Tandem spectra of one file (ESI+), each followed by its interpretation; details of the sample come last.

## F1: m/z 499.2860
[57.0301] 18
[71.0475] 100 "C4H7O+"
[79.0005] 13
[135.0887] 23
[191.0838] 46
[273.1192] 15 "C9H21O9+"
[371.2268] 11 "C16H35O9+ (C8H9Na lost)"
Likely formula C24H44O9 ([M+Na]+, ion C24H44NaO9+). Another ion of the same compound would help confirm this. Estimated probability 0.91. Retention time: 2.3 min.

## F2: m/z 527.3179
[55.0514] 8
[57.0328] 39 "C3H5O+"
[59.0450] 8
[61.0262] 10
[71.0480] 100 "C4H7O+"
[73.0244] 34
[83.0465] 22 "C3H8NaO+"
[85.0318] 17
[144.0251] 12
[456.1852] 8
Likely formula C26H48O9 ([M+Na]+, ion C26H48NaO9+). Another ion of the same compound would help confirm this. Estimated probability 0.93. Retention time: 2.5 min.

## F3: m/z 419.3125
[55.0527] 14
[57.0698] 100 "C4H9+"
[65.0371] 24 "C5H5+"
[66.0379] 10
[71.0833] 15
[84.0802] 5
[93.0327] 25 "C6H5O+"
[121.0295] 22 "C7H5O2+"
[148.9927] 7
[149.0214] 51 "C8H5O3+"
[M+H]+ of Diisononyl phthalate (C26H42O4); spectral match. CC(C)CCCCCCOC(=O)c1ccccc1C(=O)OCCCCCCC(C)C Isomers are not excluded. Belongs to Benzenoids / Benzene and substituted derivatives. Retention time: 3.2 min.

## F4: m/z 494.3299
[55.0175] 18 "C3H3O+"
[55.0536] 99 "C4H7+"
[57.0321] 24 "C3H5O+"
[67.0524] 12 "C5H7+"
[69.0692] 61 "C5H9+"
[71.0482] 100 "C4H7O+"
[83.0476] 13 "C5H7O+"
[83.0835] 35
[85.0278] 42 "C4H5O2+"
[97.0983] 17
Likely formula C24H44O9 ([M+NH4]+, ion C24H48NO9+). Estimated probability 0.97. Retention time: 2.3 min.

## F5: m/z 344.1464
[63.0226] 8 "C5H3+"
[65.0376] 26 "C5H5+"
[77.0387] 8 "C6H5+"
[78.0441] 17
[79.0522] 11
[89.0379] 100 "C7H5+"
[90.0403] 12
[91.0534] 53 "C7H7+"
[106.0401] 8
[117.0314] 17
Ion formula C19H22NO5+; adduct and structure open. Class: Cinnamic acids and derivatives. Estimated probability 0.99. Retention time: 1.6 min.

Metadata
Organism: Antarctic bacteria
Mass spectrometer: Agilent QTOF
Medium: YES
Study: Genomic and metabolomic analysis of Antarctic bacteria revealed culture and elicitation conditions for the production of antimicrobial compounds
Tags: Metabolome, Antarctic, Bacteria
Repository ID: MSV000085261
